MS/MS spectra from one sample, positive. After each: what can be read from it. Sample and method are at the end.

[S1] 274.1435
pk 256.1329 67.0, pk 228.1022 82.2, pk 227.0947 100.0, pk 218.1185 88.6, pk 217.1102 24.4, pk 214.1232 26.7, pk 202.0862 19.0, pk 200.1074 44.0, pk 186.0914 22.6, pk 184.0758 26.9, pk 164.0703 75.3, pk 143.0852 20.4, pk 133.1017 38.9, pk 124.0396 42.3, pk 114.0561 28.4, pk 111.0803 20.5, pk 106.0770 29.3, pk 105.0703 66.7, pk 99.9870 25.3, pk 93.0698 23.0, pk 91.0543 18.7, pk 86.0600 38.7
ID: C16H20NO3+; most likely C16H19NO3 as [M+H]+. No structure assigned. Estimated probability 0.85. RT 694 s.
Annotated peaks: 256.1329 C16H18NO2+ loss of H2O; 228.1022 C14H14NO2+ loss of C2H6O; 227.0947 C14H13NO2+•; 218.1185 C13H16NO2+ loss of C3H4O; 217.1102 C13H15NO2+•; 214.1232 C14H16NO+ loss of C2H4O2; 202.0862 C12H12NO2+ loss of C4H8O; 200.1074 C13H14NO+ loss of C3H6O2; 186.0914 C12H12NO+ loss of C4H8O2; 184.0758 C12H10NO+ loss of C4H10O2; 164.0703 C9H10NO2+ loss of C7H10O; 143.0852 C11H11+ loss of C5H9NO3; 133.1017 C10H13+ loss of C6H7NO3; 124.0396 C6H6NO2+ loss of C10H14O; 114.0561 C5H8NO2+ loss of C11H12O; 111.0803 C7H11O+ loss of C9H9NO2; 106.0770 C8H10+•; 105.0703 C8H9+ loss of C8H11NO3; 93.0698 C7H9+ loss of C9H11NO3; 91.0543 C7H7+ loss of C9H13NO3; 86.0600 C4H8NO+ loss of C12H12O2

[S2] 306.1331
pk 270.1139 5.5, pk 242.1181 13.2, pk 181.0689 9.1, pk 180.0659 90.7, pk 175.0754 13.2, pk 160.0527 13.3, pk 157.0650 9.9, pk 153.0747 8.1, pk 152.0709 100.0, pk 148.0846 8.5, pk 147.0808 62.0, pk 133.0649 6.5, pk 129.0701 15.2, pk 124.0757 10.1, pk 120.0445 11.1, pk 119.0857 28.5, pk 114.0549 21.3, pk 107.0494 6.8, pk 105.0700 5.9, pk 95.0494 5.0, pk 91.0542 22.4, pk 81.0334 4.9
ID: C16H20NO5+; most likely C16H19NO5 as [M+H]+. No structure assigned. Estimated probability 0.91. RT 695 s.
Annotated peaks: 270.1139 C16H16NO3+ loss of 2 H2O; 242.1181 C15H16NO2+ loss of CH2O2 + H2O; 180.0659 C9H10NO3+ loss of C7H10O2; 175.0754 C11H11O2+ loss of C5H9NO3; 160.0527 C10H8O2+•; 157.0650 C11H9O+ loss of C5H11NO4; 152.0709 C8H10NO2+ loss of C8H10O3; 147.0808 C10H11O+ loss of C6H9NO4; 133.0649 C9H9O+ loss of C7H11NO4; 129.0701 C10H9+ loss of C6H11NO5; 124.0757 C7H10NO+ loss of C9H10O4; 120.0445 C7H6NO+ loss of C9H14O4; 119.0857 C9H11+ loss of C7H9NO5; 114.0549 C5H8NO2+ loss of C11H12O3; 107.0494 C7H7O+ loss of C9H13NO4; 105.0700 C8H9+; 95.0494 C6H7O+; 91.0542 C7H7+; 81.0334 C5H5O+

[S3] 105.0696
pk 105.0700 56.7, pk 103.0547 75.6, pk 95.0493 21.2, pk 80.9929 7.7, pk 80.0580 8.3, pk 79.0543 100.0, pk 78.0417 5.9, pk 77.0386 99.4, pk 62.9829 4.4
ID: Ion formula C8H9+; adduct and structure open. Estimated probability 1.00. RT 699 s.
Annotated peaks: 105.0700 precursor; 79.0543 C6H7+ loss of C2H2; 77.0386 C6H5+ loss of C2H4

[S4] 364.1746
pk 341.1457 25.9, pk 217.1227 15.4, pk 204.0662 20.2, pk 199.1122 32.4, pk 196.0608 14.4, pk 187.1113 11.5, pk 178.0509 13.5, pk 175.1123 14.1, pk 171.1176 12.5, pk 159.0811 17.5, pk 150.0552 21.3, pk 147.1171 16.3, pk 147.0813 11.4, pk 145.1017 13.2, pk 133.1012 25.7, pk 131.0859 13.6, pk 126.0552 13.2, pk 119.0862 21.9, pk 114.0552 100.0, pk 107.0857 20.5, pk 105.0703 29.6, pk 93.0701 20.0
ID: Ion formula C19H26NO6+; adduct and structure open. Estimated probability 0.98. RT 720 s.
Annotated peaks: 217.1227 C14H17O2+ loss of C5H9NO4; 204.0662 C11H10NO3+ loss of C8H16O3; 199.1122 C14H15O+ loss of C5H11NO5; 196.0608 C9H10NO4+ loss of C10H16O2; 187.1113 C13H15O+ loss of C6H11NO5; 178.0509 C9H8NO3+ loss of C10H18O3; 175.1123 C12H15O+ loss of C7H11NO5; 171.1176 C13H15+ loss of C6H11NO6; 159.0811 C11H11O+; 150.0552 C8H8NO2+; 147.1171 C11H15+; 147.0813 C10H11O+; 145.1017 C11H13+; 133.1012 C10H13+; 131.0859 C10H11+; 126.0552 C6H8NO2+; 119.0862 C9H11+; 114.0552 C5H8NO2+; 107.0857 C8H11+; 105.0703 C8H9+; 93.0701 C7H9+

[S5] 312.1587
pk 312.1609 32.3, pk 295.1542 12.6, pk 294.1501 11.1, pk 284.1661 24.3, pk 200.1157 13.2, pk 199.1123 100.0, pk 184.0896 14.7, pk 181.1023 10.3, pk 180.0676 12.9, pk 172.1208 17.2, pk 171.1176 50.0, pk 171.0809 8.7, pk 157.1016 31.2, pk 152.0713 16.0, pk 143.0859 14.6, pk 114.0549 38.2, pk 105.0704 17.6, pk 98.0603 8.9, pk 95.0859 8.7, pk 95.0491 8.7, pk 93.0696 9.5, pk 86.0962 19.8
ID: Ion formula C19H22NO3+; adduct and structure open. Estimated probability 1.00. RT 735 s.
Annotated peaks: 312.1609 precursor; 294.1501 C19H20NO2+ loss of H2O; 284.1661 C18H22NO2+ loss of CO; 199.1123 C14H15O+ loss of C5H7NO2; 184.0896 C13H12O+•; 181.1023 C14H13+ loss of C5H9NO3; 171.1176 C13H15+ loss of C6H7NO3; 171.0809 C12H11O+ loss of C7H11NO2; 157.1016 C12H13+ loss of C7H9NO3; 152.0713 C8H10NO2+ loss of C11H12O; 143.0859 C11H11+ loss of C8H11NO3; 114.0549 C5H8NO2+ loss of C14H14O; 105.0704 C8H9+; 98.0603 C5H8NO+; 95.0859 C7H11+; 95.0491 C6H7O+; 93.0696 C7H9+; 86.0962 C5H12N+

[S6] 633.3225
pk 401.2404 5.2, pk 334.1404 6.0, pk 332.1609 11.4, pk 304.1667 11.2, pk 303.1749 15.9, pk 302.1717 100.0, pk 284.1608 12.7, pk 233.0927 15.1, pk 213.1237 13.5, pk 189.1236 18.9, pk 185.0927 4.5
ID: C30H45N6O9+; most likely C30H44N6O9 as [M+H]+. No structure assigned. Estimated probability 0.94. RT 743 s.
Annotated peaks: 401.2404 C18H33N4O6+; 334.1404 C16H20N3O5+; 332.1609 C17H22N3O4+; 304.1667 C16H22N3O3+; 302.1717 C13H24N3O5+; 284.1608 C13H22N3O4+; 233.0927 C12H13N2O3+; 213.1237 C10H17N2O3+; 189.1236 C8H17N2O3+; 185.0927 C8H13N2O3+

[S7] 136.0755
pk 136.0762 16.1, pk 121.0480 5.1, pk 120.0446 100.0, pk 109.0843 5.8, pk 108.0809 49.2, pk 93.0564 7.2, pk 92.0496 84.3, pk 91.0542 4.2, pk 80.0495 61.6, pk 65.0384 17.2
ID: Ion formula C8H10NO+; adduct and structure open. Estimated probability 1.00. RT 765 s.
Annotated peaks: 136.0762 precursor; 120.0446 C7H6NO+ loss of CH4; 108.0809 C7H10N+ loss of CO; 92.0496 C6H6N+ loss of C2H4O; 91.0542 C7H7+ loss of CH3NO; 80.0495 C5H6N+ loss of C3H4O; 65.0384 C5H5+ loss of C3H5NO

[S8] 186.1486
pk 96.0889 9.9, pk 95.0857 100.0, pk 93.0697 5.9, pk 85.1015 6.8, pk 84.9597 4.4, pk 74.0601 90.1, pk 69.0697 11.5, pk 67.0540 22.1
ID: C10H20NO2+; most likely C10H19NO2 as [M+H]+. No structure assigned. Estimated probability 0.93. RT 776 s.
Annotated peaks: 95.0857 C7H11+ loss of C3H9NO2; 93.0697 C7H9+ loss of C3H11NO2; 85.1015 C6H13+ loss of C4H7NO2; 74.0601 C3H8NO+ loss of C7H12O; 69.0697 C5H9+ loss of C5H11NO2; 67.0540 C5H7+ loss of C5H13NO2

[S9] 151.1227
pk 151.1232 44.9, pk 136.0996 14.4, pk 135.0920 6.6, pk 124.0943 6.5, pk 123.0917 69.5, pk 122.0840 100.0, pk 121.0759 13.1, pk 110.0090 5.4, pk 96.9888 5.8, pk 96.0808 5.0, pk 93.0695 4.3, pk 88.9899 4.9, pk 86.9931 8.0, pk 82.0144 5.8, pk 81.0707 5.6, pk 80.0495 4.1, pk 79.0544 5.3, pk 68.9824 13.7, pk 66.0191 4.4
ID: C9H15N2+; most likely C9H14N2 as [M+H]+. No structure assigned. Estimated probability 0.97. RT 777 s.
Ranked candidates for C9H14N2 [M+H]+: 0.20 2,5-Dimethyl-3-propylpyrazine, CCCc1nc(C)cnc1C; 0.14 3,5-Dimethyl-2-propylpyrazine, CCCc1ncc(C)nc1C; 0.14 2,3-Dimethyl-5-propylpyrazine, CCCc1cnc(C)c(C)n1; 0.52 none of these
Annotated peaks: 151.1232 precursor; 136.0996 C8H12N2+•; 135.0920 C8H11N2+ loss of CH4; 123.0917 C7H11N2+ loss of C2H4; 122.0840 C7H10N2+•; 121.0759 C7H9N2+ loss of C2H6; 96.0808 C6H10N+ loss of C3H5N; 93.0695 C7H9+ loss of C2H6N2; 81.0707 C6H9+ loss of C3H6N2; 80.0495 C5H6N+ loss of C4H9N; 79.0544 C6H7+ loss of C3H8N2

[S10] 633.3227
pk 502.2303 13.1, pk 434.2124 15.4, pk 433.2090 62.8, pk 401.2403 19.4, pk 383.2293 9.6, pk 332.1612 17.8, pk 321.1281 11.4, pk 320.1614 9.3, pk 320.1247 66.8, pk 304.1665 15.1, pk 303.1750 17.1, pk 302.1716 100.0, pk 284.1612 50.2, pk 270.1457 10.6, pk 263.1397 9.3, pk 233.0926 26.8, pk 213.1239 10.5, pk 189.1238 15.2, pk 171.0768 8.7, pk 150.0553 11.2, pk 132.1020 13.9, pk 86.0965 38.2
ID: C30H45N6O9+; most likely C30H44N6O9 as [M+H]+. No structure assigned. Likely class: Peptidomimetics. Estimated probability 0.99. RT 781 s.
Annotated peaks: 502.2303 C24H32N5O7+ loss of C6H13NO2; 433.2090 C21H29N4O6+; 401.2403 C18H33N4O6+; 332.1612 C17H22N3O4+; 320.1614 C16H22N3O4+; 320.1247 C15H18N3O5+; 304.1665 C16H22N3O3+; 302.1716 C13H24N3O5+; 284.1612 C13H22N3O4+; 270.1457 C12H20N3O4+; 263.1397 C14H19N2O3+; 233.0926 C12H13N2O3+; 213.1239 C10H17N2O3+; 189.1238 C8H17N2O3+; 171.0768 C7H11N2O3+; 150.0553 C8H8NO2+; 132.1020 C6H14NO2+; 86.0965 C5H12N+

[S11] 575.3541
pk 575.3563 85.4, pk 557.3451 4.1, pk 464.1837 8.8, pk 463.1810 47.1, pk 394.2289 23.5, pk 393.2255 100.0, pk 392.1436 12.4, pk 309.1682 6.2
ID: C31H52NaO8+; most likely C31H52O8 as [M+Na]+. No structure assigned. Estimated probability 0.96. RT 787 s.
Annotated peaks: 575.3563 precursor; 557.3451 C31H50NaO7+ loss of H2O; 393.2255 C20H34NaO6+ loss of C11H18O2; 392.1436 C18H25NaO8+•; 309.1682 C15H26NaO5+

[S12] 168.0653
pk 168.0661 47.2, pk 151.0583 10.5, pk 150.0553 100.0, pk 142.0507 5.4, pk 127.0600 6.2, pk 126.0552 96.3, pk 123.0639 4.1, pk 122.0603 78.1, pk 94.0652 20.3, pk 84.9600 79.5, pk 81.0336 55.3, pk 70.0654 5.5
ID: C8H10NO3+; most likely C8H9NO3 as [M+H]+. No structure assigned. Estimated probability 0.93. RT 794 s.
Annotated peaks: 168.0661 precursor; 150.0553 C8H8NO2+ loss of H2O; 142.0507 C6H8NO3+ loss of C2H2; 126.0552 C6H8NO2+ loss of C2H2O; 122.0603 C7H8NO+ loss of CH2O2; 94.0652 C6H8N+ loss of C2H2O3; 81.0336 C5H5O+ loss of C3H5NO2; 70.0654 C4H8N+ loss of C4H2O3

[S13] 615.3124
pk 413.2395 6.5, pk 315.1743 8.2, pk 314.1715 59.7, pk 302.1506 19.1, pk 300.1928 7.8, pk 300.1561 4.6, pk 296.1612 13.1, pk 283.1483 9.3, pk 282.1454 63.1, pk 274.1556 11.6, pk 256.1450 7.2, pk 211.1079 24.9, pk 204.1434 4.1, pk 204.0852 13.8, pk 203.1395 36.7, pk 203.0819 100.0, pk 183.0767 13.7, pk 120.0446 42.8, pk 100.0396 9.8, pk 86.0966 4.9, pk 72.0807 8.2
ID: C30H43N6O8+; most likely C30H42N6O8 as [M+H]+. No structure assigned. Estimated probability 0.93. RT 800 s.
Annotated peaks: 413.2395 C19H33N4O6+; 314.1715 C14H24N3O5+; 302.1506 C16H20N3O3+; 300.1928 C14H26N3O4+; 300.1561 C13H22N3O5+; 296.1612 C14H22N3O4+; 282.1454 C13H20N3O4+; 274.1556 C15H20N3O2+; 256.1450 C15H18N3O+; 211.1079 C10H15N2O3+; 203.1395 C9H19N2O3+; 203.0819 C11H11N2O2+; 183.0767 C8H11N2O3+; 120.0446 C7H6NO+; 100.0396 C4H6NO2+; 86.0966 C5H12N+; 72.0807 C4H10N+

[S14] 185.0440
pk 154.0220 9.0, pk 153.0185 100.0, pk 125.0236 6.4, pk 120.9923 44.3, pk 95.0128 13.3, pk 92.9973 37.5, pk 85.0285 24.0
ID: Ion formula C8H9O5+; adduct and structure open. Estimated probability 1.00. RT 823 s.
Annotated peaks: 153.0185 C7H5O4+ loss of CH4O; 125.0236 C6H5O3+ loss of C2H4O2; 95.0128 C5H3O2+ loss of C3H6O3; 85.0285 C4H5O2+ loss of C4H4O3

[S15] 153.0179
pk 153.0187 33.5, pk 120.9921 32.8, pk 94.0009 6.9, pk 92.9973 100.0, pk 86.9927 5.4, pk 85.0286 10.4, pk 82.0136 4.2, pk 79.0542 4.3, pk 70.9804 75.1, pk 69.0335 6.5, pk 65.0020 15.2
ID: Ion formula C7H5O4+; adduct and structure open. Estimated probability 1.00. RT 826 s.
Annotated peaks: 153.0187 precursor; 69.0335 C4H5O+ loss of C3O3; 65.0020 C4HO+ loss of C3H4O3

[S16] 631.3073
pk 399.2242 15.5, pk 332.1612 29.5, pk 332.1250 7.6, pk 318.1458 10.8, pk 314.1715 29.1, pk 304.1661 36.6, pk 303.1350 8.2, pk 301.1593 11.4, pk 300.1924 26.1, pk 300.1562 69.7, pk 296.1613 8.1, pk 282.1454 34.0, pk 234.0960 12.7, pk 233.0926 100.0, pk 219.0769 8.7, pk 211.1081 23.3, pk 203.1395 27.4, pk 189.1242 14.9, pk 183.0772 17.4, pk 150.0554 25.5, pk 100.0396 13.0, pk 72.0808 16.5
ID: C30H43N6O9+; most likely C30H42N6O9 as [M+H]+. No structure assigned. Likely class: Peptidomimetics. Estimated probability 0.97. RT 838 s.
Annotated peaks: 399.2242 C18H31N4O6+; 332.1612 C17H22N3O4+; 332.1250 C16H18N3O5+; 318.1458 C16H20N3O4+; 314.1715 C14H24N3O5+; 304.1661 C16H22N3O3+; 300.1924 C14H26N3O4+; 300.1562 C13H22N3O5+; 296.1613 C14H22N3O4+; 282.1454 C13H20N3O4+; 233.0926 C12H13N2O3+; 219.0769 C11H11N2O3+; 211.1081 C10H15N2O3+; 203.1395 C9H19N2O3+; 189.1242 C8H17N2O3+; 183.0772 C8H11N2O3+; 150.0554 C8H8NO2+; 100.0396 C4H6NO2+; 72.0808 C4H10N+

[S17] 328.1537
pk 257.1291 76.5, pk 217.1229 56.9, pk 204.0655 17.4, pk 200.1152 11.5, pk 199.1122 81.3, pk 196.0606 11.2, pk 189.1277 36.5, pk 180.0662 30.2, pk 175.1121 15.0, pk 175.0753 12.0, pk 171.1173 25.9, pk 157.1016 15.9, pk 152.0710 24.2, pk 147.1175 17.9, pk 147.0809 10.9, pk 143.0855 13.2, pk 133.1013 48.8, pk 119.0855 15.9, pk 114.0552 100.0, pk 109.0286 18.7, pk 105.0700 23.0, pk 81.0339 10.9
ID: Ion formula C19H22NO4+; adduct and structure open. Estimated probability 0.95. RT 845 s.
Annotated peaks: 217.1229 C14H17O2+ loss of C5H5NO2; 204.0655 C11H10NO3+ loss of C8H12O; 199.1122 C14H15O+ loss of C5H7NO3; 196.0606 C9H10NO4+ loss of C10H12; 189.1277 C13H17O+ loss of C6H5NO3; 180.0662 C9H10NO3+ loss of C10H12O; 175.1121 C12H15O+ loss of C7H7NO3; 175.0753 C11H11O2+ loss of C8H11NO2; 171.1173 C13H15+ loss of C6H7NO4; 157.1016 C12H13+ loss of C7H9NO4; 152.0710 C8H10NO2+ loss of C11H12O2; 147.1175 C11H15+ loss of C8H7NO4; 147.0809 C10H11O+ loss of C9H11NO3; 143.0855 C11H11+ loss of C8H11NO4; 133.1013 C10H13+ loss of C9H9NO4; 119.0855 C9H11+; 114.0552 C5H8NO2+; 109.0286 C6H5O2+; 105.0700 C8H9+; 81.0339 C5H5O+

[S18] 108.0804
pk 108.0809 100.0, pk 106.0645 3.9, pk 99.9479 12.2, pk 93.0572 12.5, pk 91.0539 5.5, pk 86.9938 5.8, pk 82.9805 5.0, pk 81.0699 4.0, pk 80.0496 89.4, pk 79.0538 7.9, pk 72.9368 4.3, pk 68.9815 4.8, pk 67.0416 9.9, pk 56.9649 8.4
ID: Ion formula C7H10N+; adduct and structure open. Possibly formed in the source. Estimated probability 1.00. RT 862 s.
Annotated peaks: 108.0809 precursor; 93.0572 C6H7N+•; 91.0539 C7H7+ loss of NH3; 81.0699 C6H9+ loss of HCN; 80.0496 C5H6N+ loss of C2H4; 79.0538 C6H7+ loss of CH3N

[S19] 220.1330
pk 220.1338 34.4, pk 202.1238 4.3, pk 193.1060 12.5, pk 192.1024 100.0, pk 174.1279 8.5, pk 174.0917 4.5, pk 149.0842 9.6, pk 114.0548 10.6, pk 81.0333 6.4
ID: C13H18NO2+; most likely C13H17NO2 as [M+H]+. No structure assigned. Estimated probability 0.93. RT 863 s.
Annotated peaks: 220.1338 precursor; 202.1238 C13H16NO+ loss of H2O; 192.1024 C11H14NO2+ loss of C2H4; 174.1279 C12H16N+ loss of CH2O2; 174.0917 C11H12NO+ loss of C2H6O; 114.0548 C5H8NO2+ loss of C8H10; 81.0333 C5H5O+ loss of C8H13NO

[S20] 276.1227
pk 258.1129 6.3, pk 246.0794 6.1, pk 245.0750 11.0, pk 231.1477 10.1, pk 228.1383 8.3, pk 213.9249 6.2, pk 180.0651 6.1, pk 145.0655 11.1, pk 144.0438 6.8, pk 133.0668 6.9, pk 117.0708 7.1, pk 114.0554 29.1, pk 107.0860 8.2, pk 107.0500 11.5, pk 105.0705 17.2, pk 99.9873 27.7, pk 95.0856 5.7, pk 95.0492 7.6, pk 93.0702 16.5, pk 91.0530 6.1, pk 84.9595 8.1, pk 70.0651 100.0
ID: Ion formula C15H18NO4+; adduct and structure open. Estimated probability 0.93. RT 867 s.
Annotated peaks: 258.1129 C15H16NO3+ loss of H2O; 180.0651 C9H10NO3+ loss of C6H8O; 145.0655 C10H9O+ loss of C5H9NO3; 144.0438 C9H6NO+ loss of C6H12O3; 117.0708 C9H9+ loss of C6H9NO4; 114.0554 C5H8NO2+ loss of C10H10O2; 107.0860 C8H11+ loss of C7H7NO4; 107.0500 C7H7O+ loss of C8H11NO3; 105.0705 C8H9+ loss of C7H9NO4; 95.0856 C7H11+ loss of C8H7NO4; 95.0492 C6H7O+ loss of C9H11NO3; 93.0702 C7H9+ loss of C8H9NO4; 70.0651 C4H8N+

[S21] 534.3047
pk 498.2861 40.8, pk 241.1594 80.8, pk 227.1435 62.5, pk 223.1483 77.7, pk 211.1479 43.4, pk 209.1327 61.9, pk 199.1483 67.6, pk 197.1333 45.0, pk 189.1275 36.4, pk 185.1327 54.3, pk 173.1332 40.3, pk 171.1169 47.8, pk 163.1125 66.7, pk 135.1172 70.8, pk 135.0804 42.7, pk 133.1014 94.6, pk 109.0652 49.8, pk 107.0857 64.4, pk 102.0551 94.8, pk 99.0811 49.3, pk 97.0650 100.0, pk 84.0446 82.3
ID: Ion formula C29H44NO8+; adduct and structure open. Estimated probability 0.98. RT 868 s.
Annotated peaks: 498.2861 C29H40NO6+ loss of 2 H2O; 241.1594 C17H21O+; 227.1435 C16H19O+; 223.1483 C17H19+; 211.1479 C16H19+; 209.1327 C16H17+; 199.1483 C15H19+; 197.1333 C15H17+; 189.1275 C13H17O+; 185.1327 C14H17+; 173.1332 C13H17+; 171.1169 C13H15+; 163.1125 C11H15O+; 135.1172 C10H15+; 135.0804 C9H11O+; 133.1014 C10H13+; 109.0652 C7H9O+; 107.0857 C8H11+; 102.0551 C4H8NO2+; 99.0811 C6H11O+; 97.0650 C6H9O+; 84.0446 C4H6NO+

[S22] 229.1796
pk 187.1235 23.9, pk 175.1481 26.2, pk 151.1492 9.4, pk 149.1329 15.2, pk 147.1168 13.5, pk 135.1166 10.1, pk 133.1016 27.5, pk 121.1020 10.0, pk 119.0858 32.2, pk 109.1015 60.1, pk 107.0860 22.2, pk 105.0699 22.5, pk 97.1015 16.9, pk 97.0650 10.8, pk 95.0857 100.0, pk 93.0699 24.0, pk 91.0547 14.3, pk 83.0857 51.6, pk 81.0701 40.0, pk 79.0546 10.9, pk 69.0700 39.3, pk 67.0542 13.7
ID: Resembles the [M+H]+ spectrum of 12-Hydroxy lauric acid (O=C(O)CCCCCCCCCCCO, m/z 217.1798); the precursor differs by +C. Formula C13H24O3, [M+H]+. Treat the relationship as a lead only. RT 877 s.
Annotated peaks: 175.1481 C13H19+ loss of 3 H2O; 151.1492 C11H19+ loss of C2H6O3; 147.1168 C11H15+ loss of C2H10O3; 135.1166 C10H15+ loss of C3H10O3; 133.1016 C10H13+ loss of C3H12O3; 121.1020 C9H13+ loss of C4H12O3; 119.0858 C9H11+ loss of C4H14O3; 109.1015 C8H13+ loss of C5H12O3; 107.0860 C8H11+ loss of C5H14O3; 105.0699 C8H9+ loss of C5H16O3; 97.1015 C7H13+ loss of C6H12O3; 97.0650 C6H9O+ loss of C7H16O2; 95.0857 C7H11+ loss of C6H14O3; 93.0699 C7H9+ loss of C6H16O3; 91.0547 C7H7+ loss of C6H18O3; 83.0857 C6H11+ loss of C7H14O3; 81.0701 C6H9+ loss of C7H16O3; 79.0546 C6H7+ loss of C7H18O3; 69.0700 C5H9+ loss of C8H16O3; 67.0542 C5H7+ loss of C8H18O3

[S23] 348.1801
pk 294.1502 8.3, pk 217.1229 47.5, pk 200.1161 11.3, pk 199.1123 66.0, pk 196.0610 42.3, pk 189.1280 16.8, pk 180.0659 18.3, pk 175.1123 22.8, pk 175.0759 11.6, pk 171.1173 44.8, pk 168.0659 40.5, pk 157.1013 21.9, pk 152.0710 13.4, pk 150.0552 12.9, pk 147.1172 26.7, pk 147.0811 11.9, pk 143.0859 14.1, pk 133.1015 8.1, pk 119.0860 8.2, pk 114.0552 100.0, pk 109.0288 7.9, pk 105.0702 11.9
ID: C19H26NO5+; most likely C19H25NO5 as [M+H]+. No structure assigned. Estimated probability 0.92. RT 901 s.
Annotated peaks: 294.1502 C19H20NO2+ loss of 3 H2O; 217.1229 C14H17O2+ loss of C5H9NO3; 199.1123 C14H15O+ loss of C5H11NO4; 196.0610 C9H10NO4+ loss of C10H16O; 189.1280 C13H17O+ loss of C6H9NO4; 180.0659 C9H10NO3+ loss of C10H16O2; 175.1123 C12H15O+ loss of C7H11NO4; 175.0759 C11H11O2+ loss of C8H15NO3; 171.1173 C13H15+ loss of C6H11NO5; 168.0659 C8H10NO3+ loss of C11H16O2; 157.1013 C12H13+ loss of C7H13NO5; 152.0710 C8H10NO2+ loss of C11H16O3; 150.0552 C8H8NO2+ loss of C11H18O3; 147.1172 C11H15+; 147.0811 C10H11O+; 143.0859 C11H11+; 133.1015 C10H13+; 119.0860 C9H11+; 114.0552 C5H8NO2+; 109.0288 C6H5O2+; 105.0702 C8H9+

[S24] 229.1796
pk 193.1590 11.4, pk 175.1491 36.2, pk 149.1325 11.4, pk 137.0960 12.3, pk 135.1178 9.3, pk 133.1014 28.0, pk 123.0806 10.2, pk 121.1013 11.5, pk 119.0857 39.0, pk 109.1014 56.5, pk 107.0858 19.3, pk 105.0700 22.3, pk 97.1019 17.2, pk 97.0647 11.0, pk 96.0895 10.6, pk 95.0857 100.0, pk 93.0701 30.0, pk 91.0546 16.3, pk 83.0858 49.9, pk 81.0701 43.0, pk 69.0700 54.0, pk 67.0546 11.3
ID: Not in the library, but it fragments like 12-Hydroxy lauric acid (O=C(O)CCCCCCCCCCCO) offset by +12.0000 = +C. That gives C13H24O3 ([M+H]+). The formula is firmer than the structure. RT 932 s.
Annotated peaks: 193.1590 C13H21O+ loss of 2 H2O; 175.1491 C13H19+ loss of 3 H2O; 135.1178 C10H15+ loss of C3H10O3; 133.1014 C10H13+ loss of C3H12O3; 123.0806 C8H11O+ loss of C5H14O2; 121.1013 C9H13+ loss of C4H12O3; 119.0857 C9H11+ loss of C4H14O3; 109.1014 C8H13+ loss of C5H12O3; 107.0858 C8H11+ loss of C5H14O3; 105.0700 C8H9+ loss of C5H16O3; 97.1019 C7H13+ loss of C6H12O3; 97.0647 C6H9O+ loss of C7H16O2; 95.0857 C7H11+ loss of C6H14O3; 93.0701 C7H9+ loss of C6H16O3; 91.0546 C7H7+ loss of C6H18O3; 83.0858 C6H11+ loss of C7H14O3; 81.0701 C6H9+ loss of C7H16O3; 69.0700 C5H9+ loss of C8H16O3; 67.0546 C5H7+ loss of C8H18O3

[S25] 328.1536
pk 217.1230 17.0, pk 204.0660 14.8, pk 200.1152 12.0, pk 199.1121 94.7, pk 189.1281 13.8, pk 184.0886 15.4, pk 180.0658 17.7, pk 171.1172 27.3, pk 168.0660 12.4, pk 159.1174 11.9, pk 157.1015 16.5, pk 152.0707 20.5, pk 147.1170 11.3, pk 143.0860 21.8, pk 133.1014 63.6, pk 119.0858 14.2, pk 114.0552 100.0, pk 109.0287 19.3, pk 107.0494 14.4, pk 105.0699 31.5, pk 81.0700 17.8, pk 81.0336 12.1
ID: Ion formula C19H22NO4+; adduct and structure open. Estimated probability 0.95. RT 945 s.
Annotated peaks: 217.1230 C14H17O2+ loss of C5H5NO2; 204.0660 C11H10NO3+ loss of C8H12O; 199.1121 C14H15O+ loss of C5H7NO3; 189.1281 C13H17O+ loss of C6H5NO3; 184.0886 C13H12O+•; 180.0658 C9H10NO3+ loss of C10H12O; 171.1172 C13H15+ loss of C6H7NO4; 168.0660 C8H10NO3+ loss of C11H12O; 159.1174 C12H15+ loss of C7H7NO4; 157.1015 C12H13+ loss of C7H9NO4; 152.0707 C8H10NO2+ loss of C11H12O2; 147.1170 C11H15+ loss of C8H7NO4; 143.0860 C11H11+ loss of C8H11NO4; 133.1014 C10H13+ loss of C9H9NO4; 119.0858 C9H11+; 114.0552 C5H8NO2+; 109.0287 C6H5O2+; 107.0494 C7H7O+; 105.0699 C8H9+; 81.0700 C6H9+; 81.0336 C5H5O+

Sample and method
Species: Streptomyces
Acquired on: maXis
Preparation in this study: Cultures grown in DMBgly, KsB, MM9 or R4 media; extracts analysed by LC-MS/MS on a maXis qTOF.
Medium: R4
Strain: DH12
Data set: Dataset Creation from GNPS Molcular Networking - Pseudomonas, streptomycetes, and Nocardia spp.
